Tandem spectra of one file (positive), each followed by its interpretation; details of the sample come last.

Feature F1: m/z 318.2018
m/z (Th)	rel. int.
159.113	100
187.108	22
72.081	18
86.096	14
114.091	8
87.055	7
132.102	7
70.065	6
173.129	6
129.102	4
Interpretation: Ion C14H28N3O5+, likely [M+H]+ of C14H27N3O5; structure open. Class: Carboxylic acids and derivatives. Eluted at 112 s.
Peak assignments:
- 187.108: C8H15N2O3+
- 173.129: C8H17N2O2+
- 159.113: C7H15N2O2+
- 132.102: C6H14NO2+
- 129.102: C6H13N2O+
- 114.091: C6H12NO+
- 87.055: C3H7N2O+
- 86.096: C5H12N+
- 72.081: C4H10N+
- 70.065: C4H8N+
Structure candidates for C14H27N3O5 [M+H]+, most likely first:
- Ser-Val-Leu, CC(C)CC(NC(=O)C(NC(=O)C(N)CO)C(C)C)C(=O)O, p=0.15
- Ser-Val-Ile, CCC(C)C(NC(=O)C(NC(=O)C(N)CO)C(C)C)C(=O)O, p=0.12
- other, p=0.73

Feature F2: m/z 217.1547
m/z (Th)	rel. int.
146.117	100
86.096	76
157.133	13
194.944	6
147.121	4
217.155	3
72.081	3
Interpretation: Ion C10H21N2O3+, likely [M+H]+ of C10H20N2O3; structure open. Eluted at 121 s.
Peak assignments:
- 217.155: C10H21N2O3+ precursor
- 157.133: C8H17N2O+ loss of C2H4O2
- 146.117: C7H16NO2+ loss of C3H5NO
- 86.096: C5H12N+

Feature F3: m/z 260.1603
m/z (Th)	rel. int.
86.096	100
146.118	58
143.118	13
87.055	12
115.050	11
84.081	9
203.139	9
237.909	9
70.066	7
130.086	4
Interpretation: Ion C11H22N3O4+, likely [M+H]+ of C11H21N3O4; structure open. Eluted at 123 s.
Peak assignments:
- 203.139: C9H19N2O3+ loss of C2H3NO
- 146.118: C7H16NO2+
- 143.118: C7H15N2O+
- 115.050: C4H7N2O2+
- 87.055: C3H7N2O+
- 86.096: C5H12N+
- 84.081: C5H10N+
- 70.066: C4H8N+

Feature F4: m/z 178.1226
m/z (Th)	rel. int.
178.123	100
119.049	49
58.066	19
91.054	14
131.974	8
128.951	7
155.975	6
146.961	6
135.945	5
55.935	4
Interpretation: Ion formula C11H16NO+; adduct and structure open. Eluted at 130 s.
Peak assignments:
- 178.123: C11H16NO+ precursor
- 119.049: C8H7O+ loss of C3H9N
- 91.054: C7H7+ loss of C4H9NO
- 58.066: C3H8N+
Structure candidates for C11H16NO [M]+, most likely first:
- (2-formylphenyl)methyl-trimethylazanium, C[N+](C)(C)Cc1ccccc1C=O, p=0.30
- (3-formylphenyl)methyl-trimethylazanium, C[N+](C)(C)Cc1cccc(C=O)c1, p=0.27
- trimethyl(phenacyl)azanium, C[N+](C)(C)CC(=O)c1ccccc1, p=0.10
- (4-formylphenyl)methyl-trimethylazanium, C[N+](C)(C)Cc1ccc(C=O)cc1, p=0.08
- other, p=0.25

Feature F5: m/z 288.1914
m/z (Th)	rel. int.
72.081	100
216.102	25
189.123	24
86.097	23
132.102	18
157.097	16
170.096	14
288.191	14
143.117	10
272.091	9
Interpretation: Ion C13H26N3O4+, likely [M+H]+ of C13H25N3O4; structure open. Eluted at 135 s.
Peak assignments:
- 288.191: C13H26N3O4+ precursor
- 189.123: C8H17N2O3+ loss of C5H9NO
- 170.096: C12H12N+
- 157.097: C7H13N2O2+
- 143.117: C7H15N2O+
- 132.102: C6H14NO2+
- 86.097: C5H12N+
- 72.081: C4H10N+
Structure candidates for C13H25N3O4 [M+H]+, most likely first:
- Val-Gly-Ile, CCC(C)C(NC(=O)CNC(=O)C(N)C(C)C)C(=O)O, p=0.36
- Val-Gly-Leu, CC(C)CC(NC(=O)CNC(=O)C(N)C(C)C)C(=O)O, p=0.09
- other, p=0.55

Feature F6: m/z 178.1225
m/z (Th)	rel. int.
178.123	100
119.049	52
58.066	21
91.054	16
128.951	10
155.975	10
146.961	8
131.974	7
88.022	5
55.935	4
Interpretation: Ion formula C11H16NO+; adduct and structure open. Eluted at 144 s.
Peak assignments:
- 178.123: C11H16NO+ precursor
- 119.049: C8H7O+ loss of C3H9N
- 91.054: C7H7+ loss of C4H9NO
- 58.066: C3H8N+
Structure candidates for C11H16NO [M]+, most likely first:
- (2-formylphenyl)methyl-trimethylazanium, C[N+](C)(C)Cc1ccccc1C=O, p=0.28
- trimethyl(phenacyl)azanium, C[N+](C)(C)CC(=O)c1ccccc1, p=0.17
- (3-formylphenyl)methyl-trimethylazanium, C[N+](C)(C)Cc1cccc(C=O)c1, p=0.11
- (4-formylphenyl)methyl-trimethylazanium, C[N+](C)(C)Cc1ccc(C=O)cc1, p=0.07
- other, p=0.37

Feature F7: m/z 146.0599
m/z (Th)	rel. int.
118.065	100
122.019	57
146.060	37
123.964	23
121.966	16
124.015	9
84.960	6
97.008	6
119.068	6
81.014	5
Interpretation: Ion formula C9H8NO+; adduct and structure open. Eluted at 178 s.
Peak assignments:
- 146.060: C9H8NO+ precursor
- 118.065: C8H8N+ loss of CO

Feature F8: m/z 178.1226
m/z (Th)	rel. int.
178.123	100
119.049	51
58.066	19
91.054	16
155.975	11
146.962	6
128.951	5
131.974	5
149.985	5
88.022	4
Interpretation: Ion formula C11H16NO+; adduct and structure open. Eluted at 182 s.
Peak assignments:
- 178.123: C11H16NO+ precursor
- 119.049: C8H7O+ loss of C3H9N
- 91.054: C7H7+ loss of C4H9NO
- 58.066: C3H8N+
Structure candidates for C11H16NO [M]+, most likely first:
- (2-formylphenyl)methyl-trimethylazanium, C[N+](C)(C)Cc1ccccc1C=O, p=0.28
- trimethyl(phenacyl)azanium, C[N+](C)(C)CC(=O)c1ccccc1, p=0.17
- (3-formylphenyl)methyl-trimethylazanium, C[N+](C)(C)Cc1cccc(C=O)c1, p=0.11
- (4-formylphenyl)methyl-trimethylazanium, C[N+](C)(C)Cc1ccc(C=O)cc1, p=0.07
- other, p=0.37

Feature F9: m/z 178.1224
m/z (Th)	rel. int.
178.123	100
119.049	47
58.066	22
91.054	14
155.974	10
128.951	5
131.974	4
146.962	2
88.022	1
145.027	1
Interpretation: Ion formula C11H16NO+; adduct and structure open. Eluted at 217 s.
Peak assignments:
- 178.123: C11H16NO+ precursor
- 119.049: C8H7O+ loss of C3H9N
- 91.054: C7H7+ loss of C4H9NO
- 58.066: C3H8N+
Structure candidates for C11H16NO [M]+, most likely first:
- (2-formylphenyl)methyl-trimethylazanium, C[N+](C)(C)Cc1ccccc1C=O, p=0.28
- trimethyl(phenacyl)azanium, C[N+](C)(C)CC(=O)c1ccccc1, p=0.17
- (3-formylphenyl)methyl-trimethylazanium, C[N+](C)(C)Cc1cccc(C=O)c1, p=0.11
- (4-formylphenyl)methyl-trimethylazanium, C[N+](C)(C)Cc1ccc(C=O)cc1, p=0.07
- other, p=0.37

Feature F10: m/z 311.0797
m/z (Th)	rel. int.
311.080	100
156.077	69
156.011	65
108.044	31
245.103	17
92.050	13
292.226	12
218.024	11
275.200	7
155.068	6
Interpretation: C12H14N4O4S, seen as [M+H]+. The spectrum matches Sulfadimethoxine, COc1cc(NS(=O)(=O)c2ccc(N)cc2)nc(OC)n1 (MSI level 2). Ambiguous: Sulfadoxine (COc1ncnc(NS(=O)(=O)c2ccc(N)cc2)c1OC) fits too. Eluted at 226 s.
Peak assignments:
- 311.080: C12H15N4O4S+ precursor
- 245.103: C12H13N4O2+ loss of H2O2S
- 218.024: C6H8N3O4S+ loss of C6H7N
- 156.077: C6H10N3O2+
- 156.011: C6H6NO2S+
- 108.044: C6H6NO+
- 92.050: C6H6N+

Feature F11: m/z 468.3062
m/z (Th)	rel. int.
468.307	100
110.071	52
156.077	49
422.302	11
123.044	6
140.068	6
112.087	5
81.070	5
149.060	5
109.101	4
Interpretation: Ion C24H42N3O6+, likely [M+H]+ of C24H41N3O6; structure open. Eluted at 227 s.
Peak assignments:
- 468.307: C24H42N3O6+ precursor
- 422.302: C23H40N3O4+ loss of CH2O2
- 156.077: C6H10N3O2+
- 149.060: C9H9O2+
- 123.044: C7H7O2+
- 112.087: C5H10N3+
- 110.071: C5H8N3+
- 109.101: C8H13+
- 81.070: C6H9+

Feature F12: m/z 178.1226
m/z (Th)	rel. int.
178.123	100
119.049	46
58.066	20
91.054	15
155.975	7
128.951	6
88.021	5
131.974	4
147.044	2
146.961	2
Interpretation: Ion formula C11H16NO+; adduct and structure open. Eluted at 229 s.
Peak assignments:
- 178.123: C11H16NO+ precursor
- 119.049: C8H7O+ loss of C3H9N
- 91.054: C7H7+ loss of C4H9NO
- 58.066: C3H8N+
Structure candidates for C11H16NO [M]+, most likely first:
- (3-formylphenyl)methyl-trimethylazanium, C[N+](C)(C)Cc1cccc(C=O)c1, p=0.34
- (2-formylphenyl)methyl-trimethylazanium, C[N+](C)(C)Cc1ccccc1C=O, p=0.27
- trimethyl(phenacyl)azanium, C[N+](C)(C)CC(=O)c1ccccc1, p=0.16
- (4-formylphenyl)methyl-trimethylazanium, C[N+](C)(C)Cc1ccc(C=O)cc1, p=0.04
- other, p=0.19

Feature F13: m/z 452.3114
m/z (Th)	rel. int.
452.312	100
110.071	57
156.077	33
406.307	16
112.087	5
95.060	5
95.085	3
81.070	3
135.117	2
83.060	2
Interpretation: Ion C24H42N3O5+, likely [M+H]+ of C24H41N3O5; structure open. Class: Carboxylic acids and derivatives. Eluted at 245 s.
Peak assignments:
- 452.312: C24H42N3O5+ precursor
- 406.307: C23H40N3O3+ loss of CH2O2
- 156.077: C6H10N3O2+
- 112.087: C5H10N3+
- 110.071: C5H8N3+
- 95.085: C7H11+
- 95.060: C5H7N2+
- 81.070: C6H9+
Structure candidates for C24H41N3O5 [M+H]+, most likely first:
- O=C(O)CCCCCCCCCCCCCCCCC(=O)NC(Cc1cnc[nH]1)C(=O)O (in silico), p=0.12
- O=C(CCCCCCCC1OC1CCCCCCCCO)NC(Cc1cnc[nH]1)C(=O)O (in silico), p=0.04
- other, p=0.84

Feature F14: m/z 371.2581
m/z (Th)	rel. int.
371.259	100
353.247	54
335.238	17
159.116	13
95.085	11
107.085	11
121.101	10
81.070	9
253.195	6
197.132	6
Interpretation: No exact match. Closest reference: Deoxycholic acid, CC(CCC(=O)O)C1CCC2C3CCC4CC(O)CCC4(C)C3CC(O)C12C ([M+H-H2O]+ 375.2894), shifted by -4.0313 (-H4). 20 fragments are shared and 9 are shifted. That gives C24H35O3+. The scaffold is a hypothesis. Eluted at 254 s.
Peak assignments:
- 371.259: C24H35O3+ precursor
- 353.247: C24H33O2+ loss of H2O
- 335.238: C24H31O+ loss of 2 H2O
- 197.132: C15H17+
- 159.116: C12H15+
- 121.101: C9H13+
- 107.085: C8H11+
- 95.085: C7H11+
- 81.070: C6H9+

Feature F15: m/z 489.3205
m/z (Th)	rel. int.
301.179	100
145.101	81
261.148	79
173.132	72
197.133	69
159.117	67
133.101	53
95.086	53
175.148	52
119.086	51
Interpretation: Ion formula C29H45O6+; adduct and structure open. Another ion of the same compound would help confirm this. Eluted at 259 s.
Peak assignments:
- 301.179: C19H25O3+
- 261.148: C16H21O3+
- 197.133: C15H17+
- 175.148: C13H19+
- 173.132: C13H17+
- 159.117: C12H15+
- 145.101: C11H13+
- 133.101: C10H13+
- 119.086: C9H11+
- 95.086: C7H11+

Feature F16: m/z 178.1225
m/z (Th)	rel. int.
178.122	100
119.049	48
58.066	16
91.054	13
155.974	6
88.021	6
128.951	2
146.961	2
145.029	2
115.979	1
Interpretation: Ion formula C11H16NO+; adduct and structure open. Eluted at 266 s.
Peak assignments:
- 178.122: C11H16NO+ precursor
- 119.049: C8H7O+ loss of C3H9N
- 91.054: C7H7+ loss of C4H9NO
- 58.066: C3H8N+
Structure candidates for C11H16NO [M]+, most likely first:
- (3-formylphenyl)methyl-trimethylazanium, C[N+](C)(C)Cc1cccc(C=O)c1, p=0.34
- (2-formylphenyl)methyl-trimethylazanium, C[N+](C)(C)Cc1ccccc1C=O, p=0.27
- trimethyl(phenacyl)azanium, C[N+](C)(C)CC(=O)c1ccccc1, p=0.16
- (4-formylphenyl)methyl-trimethylazanium, C[N+](C)(C)Cc1ccc(C=O)cc1, p=0.04
- other, p=0.19

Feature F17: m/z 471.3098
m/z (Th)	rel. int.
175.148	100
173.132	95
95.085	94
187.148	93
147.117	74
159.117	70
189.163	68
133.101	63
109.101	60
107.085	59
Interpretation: Ion formula C29H43O5+; adduct and structure open. Eluted at 267 s.
Peak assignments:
- 189.163: C14H21+
- 187.148: C14H19+
- 175.148: C13H19+
- 173.132: C13H17+
- 159.117: C12H15+
- 147.117: C11H15+
- 133.101: C10H13+
- 109.101: C8H13+
- 107.085: C8H11+
- 95.085: C7H11+

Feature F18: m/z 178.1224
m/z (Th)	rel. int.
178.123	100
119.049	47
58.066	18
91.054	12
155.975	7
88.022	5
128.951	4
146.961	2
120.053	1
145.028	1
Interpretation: Ion formula C11H16NO+; adduct and structure open. Eluted at 277 s.
Peak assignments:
- 178.123: C11H16NO+ precursor
- 119.049: C8H7O+ loss of C3H9N
- 91.054: C7H7+ loss of C4H9NO
- 58.066: C3H8N+
Structure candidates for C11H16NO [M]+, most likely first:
- (3-formylphenyl)methyl-trimethylazanium, C[N+](C)(C)Cc1cccc(C=O)c1, p=0.34
- (2-formylphenyl)methyl-trimethylazanium, C[N+](C)(C)Cc1ccccc1C=O, p=0.27
- trimethyl(phenacyl)azanium, C[N+](C)(C)CC(=O)c1ccccc1, p=0.16
- (4-formylphenyl)methyl-trimethylazanium, C[N+](C)(C)Cc1ccc(C=O)cc1, p=0.04
- other, p=0.19

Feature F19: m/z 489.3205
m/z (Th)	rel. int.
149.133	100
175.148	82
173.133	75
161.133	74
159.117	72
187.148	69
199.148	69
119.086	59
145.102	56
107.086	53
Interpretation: Ion C29H45O6+, likely [M+H]+ of C29H44O6; structure open. Eluted at 281 s.
Peak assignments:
- 199.148: C15H19+
- 187.148: C14H19+
- 175.148: C13H19+
- 173.133: C13H17+
- 161.133: C12H17+
- 159.117: C12H15+
- 149.133: C11H17+
- 145.102: C11H13+
- 119.086: C9H11+
- 107.086: C8H11+
Structure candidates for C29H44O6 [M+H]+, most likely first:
- CC1(C)CCC2(C(=O)O)CCC3=C(CCC4C3(C)CCC3C4(C)CC(O)C(O)C3(C)C(=O)O)C2C1, p=0.15
- other, p=0.85

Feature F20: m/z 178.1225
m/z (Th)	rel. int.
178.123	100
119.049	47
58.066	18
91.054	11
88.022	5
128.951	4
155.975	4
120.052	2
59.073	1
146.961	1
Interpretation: Ion formula C11H16NO+; adduct and structure open. Eluted at 288 s.
Peak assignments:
- 178.123: C11H16NO+ precursor
- 119.049: C8H7O+ loss of C3H9N
- 91.054: C7H7+ loss of C4H9NO
- 58.066: C3H8N+
Structure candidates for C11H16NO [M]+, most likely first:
- (3-formylphenyl)methyl-trimethylazanium, C[N+](C)(C)Cc1cccc(C=O)c1, p=0.34
- (2-formylphenyl)methyl-trimethylazanium, C[N+](C)(C)Cc1ccccc1C=O, p=0.27
- trimethyl(phenacyl)azanium, C[N+](C)(C)CC(=O)c1ccccc1, p=0.16
- (4-formylphenyl)methyl-trimethylazanium, C[N+](C)(C)Cc1ccc(C=O)cc1, p=0.04
- other, p=0.19

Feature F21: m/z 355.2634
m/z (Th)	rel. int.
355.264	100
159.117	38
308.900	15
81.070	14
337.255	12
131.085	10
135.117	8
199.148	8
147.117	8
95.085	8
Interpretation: Ion formula C24H35O2+; adduct and structure open. Eluted at 291 s.
Peak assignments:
- 355.264: C24H35O2+ precursor
- 199.148: C15H19+
- 159.117: C12H15+
- 147.117: C11H15+
- 135.117: C10H15+
- 131.085: C10H11+
- 95.085: C7H11+
- 81.070: C6H9+
Structure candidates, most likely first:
- CC(CCC(=O)O)C1CCC2C3CC(=O)C4CC(O)CCC4(C)C3CCC12C as [M+H-2H2O]+, p=0.12
- CC12CCC(O)CC1=CC(=O)C1C2CCC2(C)C(C3=CCCC3)CCC12 as [M+H]+, p=0.09
- C#CCC(C)C1CCC2C(=CC=C3CC(O)CC(O)C3=C)CCCC21C as [M+H]+, p=0.06
- other, p=0.73

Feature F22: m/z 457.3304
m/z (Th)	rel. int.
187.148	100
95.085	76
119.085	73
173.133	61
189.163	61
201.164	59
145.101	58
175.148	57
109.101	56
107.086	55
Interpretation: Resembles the [M+H-H2O]+ spectrum of Asiatic Acid (CC1CCC2(C(=O)O)CCC3(C)C(=CCC4C5(C)CC(O)C(O)C(C)(CO)C5CCC43C)C2C1C, m/z 471.3469); the precursor differs by -CH2. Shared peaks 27, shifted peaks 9. Ion formula C29H45O4+. Treat the relationship as a lead only. Eluted at 297 s.
Peak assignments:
- 201.164: C15H21+
- 189.163: C14H21+
- 187.148: C14H19+
- 175.148: C13H19+
- 173.133: C13H17+
- 145.101: C11H13+
- 119.085: C9H11+
- 109.101: C8H13+
- 107.086: C8H11+
- 95.085: C7H11+

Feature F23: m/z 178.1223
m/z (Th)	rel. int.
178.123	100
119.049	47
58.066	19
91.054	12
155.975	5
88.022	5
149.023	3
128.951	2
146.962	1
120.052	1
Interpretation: Ion formula C11H16NO+; adduct and structure open. Eluted at 300 s.
Peak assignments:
- 178.123: C11H16NO+ precursor
- 119.049: C8H7O+ loss of C3H9N
- 91.054: C7H7+ loss of C4H9NO
- 58.066: C3H8N+
Structure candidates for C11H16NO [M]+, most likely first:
- (3-formylphenyl)methyl-trimethylazanium, C[N+](C)(C)Cc1cccc(C=O)c1, p=0.34
- (2-formylphenyl)methyl-trimethylazanium, C[N+](C)(C)Cc1ccccc1C=O, p=0.27
- trimethyl(phenacyl)azanium, C[N+](C)(C)CC(=O)c1ccccc1, p=0.16
- (4-formylphenyl)methyl-trimethylazanium, C[N+](C)(C)Cc1ccc(C=O)cc1, p=0.04
- other, p=0.19

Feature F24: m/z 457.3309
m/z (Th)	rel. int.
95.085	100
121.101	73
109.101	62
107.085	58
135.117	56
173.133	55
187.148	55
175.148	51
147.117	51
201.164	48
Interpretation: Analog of Betulonic acid (C=C(C)C1CCC2(C(=O)O)CCC3(C)C(CCC4C5(C)CCC(=O)C(C)(C)C5CCC43C)C12); mass difference +1.9793, +O -CH2. 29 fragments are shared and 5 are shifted. Likely C29H44O4, observed as [M+H]+. Treat the relationship as a lead only. Eluted at 310 s.
Peak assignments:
- 201.164: C15H21+
- 187.148: C14H19+
- 175.148: C13H19+
- 173.133: C13H17+
- 147.117: C11H15+
- 135.117: C10H15+
- 121.101: C9H13+
- 109.101: C8H13+
- 107.085: C8H11+
- 95.085: C7H11+

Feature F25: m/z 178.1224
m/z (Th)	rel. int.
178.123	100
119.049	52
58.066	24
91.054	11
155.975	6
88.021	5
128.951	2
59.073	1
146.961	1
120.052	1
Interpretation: Ion formula C11H16NO+; adduct and structure open. Eluted at 311 s.
Peak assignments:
- 178.123: C11H16NO+ precursor
- 119.049: C8H7O+ loss of C3H9N
- 91.054: C7H7+ loss of C4H9NO
- 58.066: C3H8N+
Structure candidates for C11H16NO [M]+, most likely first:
- (3-formylphenyl)methyl-trimethylazanium, C[N+](C)(C)Cc1cccc(C=O)c1, p=0.34
- (2-formylphenyl)methyl-trimethylazanium, C[N+](C)(C)Cc1ccccc1C=O, p=0.27
- trimethyl(phenacyl)azanium, C[N+](C)(C)CC(=O)c1ccccc1, p=0.16
- (4-formylphenyl)methyl-trimethylazanium, C[N+](C)(C)Cc1ccc(C=O)cc1, p=0.04
- other, p=0.19

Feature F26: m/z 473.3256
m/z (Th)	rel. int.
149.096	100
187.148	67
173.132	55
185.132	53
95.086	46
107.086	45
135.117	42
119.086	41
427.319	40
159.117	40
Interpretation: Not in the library, but it fragments like Platanic acid (CC(=O)C1CCC2(C(=O)O)CCC3(C)C(CCC4C5(C)CCC(O)C(C)(C)C5CCC43C)C12) offset by +13.9793 = +O -H2. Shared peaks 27, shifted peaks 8. Formula C29H44O5, [M+H]+. Suggests CH2 oxidized to a carbonyl. The link is tentative. Eluted at 313 s.
Peak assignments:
- 427.319: C28H43O3+ loss of CH2O2
- 187.148: C14H19+
- 185.132: C14H17+
- 173.132: C13H17+
- 159.117: C12H15+
- 149.096: C10H13O+
- 135.117: C10H15+
- 119.086: C9H11+
- 107.086: C8H11+
- 95.086: C7H11+

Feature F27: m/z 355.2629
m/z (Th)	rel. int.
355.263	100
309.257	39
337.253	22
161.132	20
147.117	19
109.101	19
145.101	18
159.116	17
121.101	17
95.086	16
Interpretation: Ion formula C24H35O2+; adduct and structure open. Eluted at 315 s.
Peak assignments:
- 355.263: C24H35O2+ precursor
- 337.253: C24H33O+ loss of H2O
- 309.257: C23H33+ loss of CH2O2
- 161.132: C12H17+
- 159.116: C12H15+
- 147.117: C11H15+
- 145.101: C11H13+
- 121.101: C9H13+
- 109.101: C8H13+
- 95.086: C7H11+

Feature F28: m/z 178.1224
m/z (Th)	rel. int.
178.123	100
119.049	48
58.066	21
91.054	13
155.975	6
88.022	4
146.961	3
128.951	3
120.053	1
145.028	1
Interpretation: Ion formula C11H16NO+; adduct and structure open. Eluted at 323 s.
Peak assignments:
- 178.123: C11H16NO+ precursor
- 119.049: C8H7O+ loss of C3H9N
- 91.054: C7H7+ loss of C4H9NO
- 58.066: C3H8N+
Structure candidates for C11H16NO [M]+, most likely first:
- (3-formylphenyl)methyl-trimethylazanium, C[N+](C)(C)Cc1cccc(C=O)c1, p=0.34
- (2-formylphenyl)methyl-trimethylazanium, C[N+](C)(C)Cc1ccccc1C=O, p=0.27
- trimethyl(phenacyl)azanium, C[N+](C)(C)CC(=O)c1ccccc1, p=0.16
- (4-formylphenyl)methyl-trimethylazanium, C[N+](C)(C)Cc1ccc(C=O)cc1, p=0.04
- other, p=0.19

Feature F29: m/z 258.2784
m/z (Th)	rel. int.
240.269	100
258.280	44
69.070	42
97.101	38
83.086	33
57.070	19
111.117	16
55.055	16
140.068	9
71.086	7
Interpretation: Ion C16H36NO+, likely [M+H]+ of C16H35NO; structure open. Eluted at 329 s.
Peak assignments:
- 258.280: C16H36NO+ precursor
- 240.269: C16H34N+ loss of H2O
- 111.117: C8H15+
- 97.101: C7H13+
- 83.086: C6H11+
- 71.086: C5H11+
- 69.070: C5H9+
- 57.070: C4H9+
- 55.055: C4H7+
Structure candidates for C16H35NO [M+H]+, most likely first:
- 1-aminohexadecan-2-ol, CCCCCCCCCCCCCCC(O)CN, p=0.22
- CCCCCCCCCCCCC(O)CCCN (in silico), p=0.03
- other, p=0.75

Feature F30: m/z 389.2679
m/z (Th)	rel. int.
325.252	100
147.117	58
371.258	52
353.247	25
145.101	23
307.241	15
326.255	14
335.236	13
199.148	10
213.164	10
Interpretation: Ion formula C24H37O4+; adduct and structure open. Class: Steroids and steroid derivatives. Eluted at 331 s.
Peak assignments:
- 371.258: C24H35O3+ loss of H2O
- 353.247: C24H33O2+ loss of 2 H2O
- 335.236: C24H31O+ loss of 3 H2O
- 325.252: C23H33O+ loss of CH2O2 + H2O
- 307.241: C23H31+ loss of CH6O4
- 213.164: C16H21+
- 199.148: C15H19+
- 147.117: C11H15+
- 145.101: C11H13+

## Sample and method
Sample origin: Mus musculus
Acquired on: Q Exactive
Study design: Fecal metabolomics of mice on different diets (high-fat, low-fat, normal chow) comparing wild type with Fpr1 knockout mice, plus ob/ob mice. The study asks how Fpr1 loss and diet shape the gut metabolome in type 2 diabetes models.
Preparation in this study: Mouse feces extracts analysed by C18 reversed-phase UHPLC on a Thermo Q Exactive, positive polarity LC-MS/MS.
Material: feces
Genotype: ob/ob leptin-deficient
Medium: normal chow diet
Study: SEED - Fpr1
Keywords: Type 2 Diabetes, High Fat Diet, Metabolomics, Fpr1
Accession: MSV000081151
